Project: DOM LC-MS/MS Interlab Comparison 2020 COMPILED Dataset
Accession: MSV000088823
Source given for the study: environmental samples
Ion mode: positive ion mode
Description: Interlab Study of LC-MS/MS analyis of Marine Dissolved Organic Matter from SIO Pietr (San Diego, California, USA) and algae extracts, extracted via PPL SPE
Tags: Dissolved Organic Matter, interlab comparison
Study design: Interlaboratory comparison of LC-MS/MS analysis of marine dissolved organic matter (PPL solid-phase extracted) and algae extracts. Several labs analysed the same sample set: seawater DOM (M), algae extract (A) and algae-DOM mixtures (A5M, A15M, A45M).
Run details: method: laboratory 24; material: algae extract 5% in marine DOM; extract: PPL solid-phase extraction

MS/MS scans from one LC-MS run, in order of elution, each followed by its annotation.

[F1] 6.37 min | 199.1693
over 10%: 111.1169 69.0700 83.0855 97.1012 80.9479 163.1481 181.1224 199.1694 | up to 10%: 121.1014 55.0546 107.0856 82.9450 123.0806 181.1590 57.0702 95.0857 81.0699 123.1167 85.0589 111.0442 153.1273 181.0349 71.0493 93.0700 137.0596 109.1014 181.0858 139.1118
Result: Composition C12H23O2+; not identified further.

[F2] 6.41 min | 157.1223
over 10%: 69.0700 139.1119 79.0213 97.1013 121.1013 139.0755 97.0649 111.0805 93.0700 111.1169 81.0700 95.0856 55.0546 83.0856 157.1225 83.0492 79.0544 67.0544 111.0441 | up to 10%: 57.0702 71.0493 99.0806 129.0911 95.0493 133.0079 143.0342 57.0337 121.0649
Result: Ion C9H17O2+, likely [M+H]+ of C9H16O2; structure open.
Ranked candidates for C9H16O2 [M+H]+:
- Delta-nonalactone, CCCCC1CCCC(=O)O1, p=10%
- not listed, p=90%

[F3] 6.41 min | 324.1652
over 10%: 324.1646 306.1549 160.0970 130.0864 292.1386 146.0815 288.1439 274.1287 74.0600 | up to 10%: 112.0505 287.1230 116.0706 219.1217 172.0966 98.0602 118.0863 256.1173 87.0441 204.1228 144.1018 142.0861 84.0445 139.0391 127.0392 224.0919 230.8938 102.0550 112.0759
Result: Ion C13H26NO8+, likely [M+H]+ of C13H25NO8; structure open.

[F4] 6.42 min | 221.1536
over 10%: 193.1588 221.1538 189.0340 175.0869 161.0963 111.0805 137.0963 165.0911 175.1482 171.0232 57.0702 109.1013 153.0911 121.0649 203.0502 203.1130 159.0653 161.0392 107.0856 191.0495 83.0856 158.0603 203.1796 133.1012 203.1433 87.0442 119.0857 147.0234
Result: Composition C14H21O2+; not identified further.

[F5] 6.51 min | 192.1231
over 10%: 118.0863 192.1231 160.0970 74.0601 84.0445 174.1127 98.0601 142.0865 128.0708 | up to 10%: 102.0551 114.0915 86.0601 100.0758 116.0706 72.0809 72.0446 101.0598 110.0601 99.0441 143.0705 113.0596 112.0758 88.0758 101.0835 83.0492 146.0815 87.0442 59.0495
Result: Composition C8H18NO4+; not identified further.

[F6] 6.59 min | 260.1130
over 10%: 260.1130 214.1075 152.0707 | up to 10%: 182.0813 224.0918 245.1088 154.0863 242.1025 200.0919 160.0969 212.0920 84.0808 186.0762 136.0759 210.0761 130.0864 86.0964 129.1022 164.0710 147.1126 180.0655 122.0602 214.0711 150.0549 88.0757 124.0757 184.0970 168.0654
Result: Peaks explained: 214.1075 C10H16NO4+, 182.0813 C9H12NO3+, 152.0707 C8H10NO2+. Composition C11H18NO6+; not identified further.

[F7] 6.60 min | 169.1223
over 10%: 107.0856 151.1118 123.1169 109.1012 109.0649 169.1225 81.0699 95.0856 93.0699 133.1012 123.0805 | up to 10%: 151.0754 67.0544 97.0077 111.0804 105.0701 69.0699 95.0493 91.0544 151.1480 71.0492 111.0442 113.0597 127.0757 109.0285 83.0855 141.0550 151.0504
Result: Assigned ions: 151.1118 C10H15O+, 123.1169 C9H15+, 109.1012 C8H13+, 109.0649 C7H9O+, 107.0856 C8H11+, 81.0699 C6H9+. Ion C10H17O2+, likely [M+H]+ of C10H16O2; structure open.

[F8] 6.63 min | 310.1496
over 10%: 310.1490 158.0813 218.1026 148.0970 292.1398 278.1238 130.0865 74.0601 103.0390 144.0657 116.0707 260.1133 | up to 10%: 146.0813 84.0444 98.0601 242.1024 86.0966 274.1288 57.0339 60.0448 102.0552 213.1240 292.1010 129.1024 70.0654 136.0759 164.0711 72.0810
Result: Composition C12H24NO8+; not identified further.

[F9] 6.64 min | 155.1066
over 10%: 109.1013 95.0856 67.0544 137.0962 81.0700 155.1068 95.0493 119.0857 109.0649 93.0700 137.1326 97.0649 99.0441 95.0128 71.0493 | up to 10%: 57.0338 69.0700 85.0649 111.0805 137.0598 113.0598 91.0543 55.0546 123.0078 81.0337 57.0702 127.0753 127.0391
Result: Composition C9H15O2+; not identified further.

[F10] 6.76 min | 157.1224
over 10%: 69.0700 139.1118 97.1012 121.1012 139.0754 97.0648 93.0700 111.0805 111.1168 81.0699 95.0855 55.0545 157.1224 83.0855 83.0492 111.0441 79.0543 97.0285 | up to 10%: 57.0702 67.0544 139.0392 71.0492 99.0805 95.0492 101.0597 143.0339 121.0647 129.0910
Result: Ion C9H17O2+, likely [M+H]+ of C9H16O2; structure open. Likely class: Lactones.
Ranked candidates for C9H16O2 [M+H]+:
- Delta-nonalactone, CCCCC1CCCC(=O)O1, p=10%
- Allyl hexanoate, C=CCOC(=O)CCCCC, p=8%
- Hept-trans-2-en-1-yl acetate, CCCCC=CCOC(C)=O, p=6%
- 8-ethyloxocan-2-one, CCC1CCCCCC(=O)O1, p=6%
- -Nonanolactone, CCCCCC1CCC(=O)O1, p=5%
- not listed, p=65%

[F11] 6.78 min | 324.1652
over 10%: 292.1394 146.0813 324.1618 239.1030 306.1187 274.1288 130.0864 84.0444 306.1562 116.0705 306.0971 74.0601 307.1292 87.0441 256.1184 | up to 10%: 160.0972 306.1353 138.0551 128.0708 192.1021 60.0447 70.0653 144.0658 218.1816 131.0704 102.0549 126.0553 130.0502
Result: Ion C13H26NO8+, likely [M+H]+ of C13H25NO8; structure open.

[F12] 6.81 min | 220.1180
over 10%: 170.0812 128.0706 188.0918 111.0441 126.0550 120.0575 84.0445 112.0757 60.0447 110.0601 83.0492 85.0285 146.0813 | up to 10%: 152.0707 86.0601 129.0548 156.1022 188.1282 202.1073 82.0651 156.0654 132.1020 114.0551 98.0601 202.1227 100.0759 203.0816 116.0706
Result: Ion C9H18NO5+, likely [M+H]+ of C9H17NO5; structure open.

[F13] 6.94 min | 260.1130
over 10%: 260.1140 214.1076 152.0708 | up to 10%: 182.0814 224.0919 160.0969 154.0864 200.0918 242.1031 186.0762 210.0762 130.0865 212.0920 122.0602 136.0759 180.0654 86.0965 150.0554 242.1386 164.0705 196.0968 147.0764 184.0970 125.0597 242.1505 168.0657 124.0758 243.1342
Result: Ion C11H18NO6+, likely [M+H]+ of C11H17NO6; structure open.

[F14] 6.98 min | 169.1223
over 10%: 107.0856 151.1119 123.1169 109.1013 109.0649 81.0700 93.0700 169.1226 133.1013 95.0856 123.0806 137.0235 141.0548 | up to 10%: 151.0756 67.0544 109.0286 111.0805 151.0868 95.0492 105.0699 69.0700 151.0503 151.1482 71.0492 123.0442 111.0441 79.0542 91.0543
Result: Peaks explained: 151.1119 C10H15O+, 107.0856 C8H11+. Ion C10H17O2+, likely [M+H]+ of C10H16O2; structure open.

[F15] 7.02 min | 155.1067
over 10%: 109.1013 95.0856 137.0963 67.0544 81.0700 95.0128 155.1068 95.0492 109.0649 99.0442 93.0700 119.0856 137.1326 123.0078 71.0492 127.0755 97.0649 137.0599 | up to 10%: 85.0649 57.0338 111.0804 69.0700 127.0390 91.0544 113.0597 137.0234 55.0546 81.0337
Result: Ion C9H15O2+, likely [M+H]+ of C9H14O2; structure open.
Ranked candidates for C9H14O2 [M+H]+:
- 5-pent-1-enyloxolan-2-one, CCCC=CC1CCC(=O)O1, p=18%
- not listed, p=82%

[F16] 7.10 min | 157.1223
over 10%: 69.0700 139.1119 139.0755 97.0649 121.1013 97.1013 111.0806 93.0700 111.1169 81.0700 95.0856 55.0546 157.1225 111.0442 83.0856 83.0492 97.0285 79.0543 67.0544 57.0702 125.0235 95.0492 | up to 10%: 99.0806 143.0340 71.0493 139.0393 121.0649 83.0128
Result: Ion C9H17O2+, likely [M+H]+ of C9H16O2; structure open.

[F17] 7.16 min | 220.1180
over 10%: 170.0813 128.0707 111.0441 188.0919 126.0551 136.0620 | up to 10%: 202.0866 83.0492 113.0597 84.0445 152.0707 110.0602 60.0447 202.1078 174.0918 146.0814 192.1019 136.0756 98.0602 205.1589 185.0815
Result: Ion C9H18NO5+, likely [M+H]+ of C9H17NO5; structure open.

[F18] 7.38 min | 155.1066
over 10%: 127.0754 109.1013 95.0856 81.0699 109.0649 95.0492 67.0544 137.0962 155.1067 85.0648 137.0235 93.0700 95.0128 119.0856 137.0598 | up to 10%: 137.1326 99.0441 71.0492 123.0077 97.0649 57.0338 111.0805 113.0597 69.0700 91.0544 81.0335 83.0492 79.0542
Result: Ion C9H15O2+, likely [M+H]+ of C9H14O2; structure open.

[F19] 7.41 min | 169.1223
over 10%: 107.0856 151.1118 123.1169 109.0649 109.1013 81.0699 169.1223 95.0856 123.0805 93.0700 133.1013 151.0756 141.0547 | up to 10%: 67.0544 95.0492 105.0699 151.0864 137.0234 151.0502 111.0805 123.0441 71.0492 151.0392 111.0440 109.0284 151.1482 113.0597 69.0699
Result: Ion C10H17O2+, likely [M+H]+ of C10H16O2; structure open.
Ranked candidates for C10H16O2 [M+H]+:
- diosphenol, CC1=C(O)C(=O)C(C(C)C)CC1, p=5%
- Geranic acid, CC(C)=CCCC(C)=CC(=O)O, p=5%
- Massoia lactone, CCCCCC1CC=CC(=O)O1, p=4%
- not listed, p=86%

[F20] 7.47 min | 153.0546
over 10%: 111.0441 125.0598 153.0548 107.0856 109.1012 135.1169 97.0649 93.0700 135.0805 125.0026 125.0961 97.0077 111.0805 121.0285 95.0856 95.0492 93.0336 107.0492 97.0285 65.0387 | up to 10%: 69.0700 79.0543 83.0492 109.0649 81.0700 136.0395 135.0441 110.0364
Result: Composition C8H9O3+; not identified further.

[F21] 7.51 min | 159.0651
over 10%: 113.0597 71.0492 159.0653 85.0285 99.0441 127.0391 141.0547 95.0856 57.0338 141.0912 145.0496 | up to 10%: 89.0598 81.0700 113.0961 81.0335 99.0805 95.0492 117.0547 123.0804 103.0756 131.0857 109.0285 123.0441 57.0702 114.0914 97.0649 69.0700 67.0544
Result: Assigned ions: 113.0597 C6H9O2+, 71.0492 C4H7O+. Formula only (level 4): ion C7H11O4+; adduct uncertain.

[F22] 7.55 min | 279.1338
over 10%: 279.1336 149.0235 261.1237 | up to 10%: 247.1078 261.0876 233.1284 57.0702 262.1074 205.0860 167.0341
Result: Fragment formulas: 262.1074 C14H16NO4+, 261.1237 C14H17N2O3+, 247.1078 C13H15N2O3+, 233.1284 C13H17N2O2+, 149.0235 C8H5O3+, 57.0702 C4H9+. Composition C14H19N2O4+; not identified further.
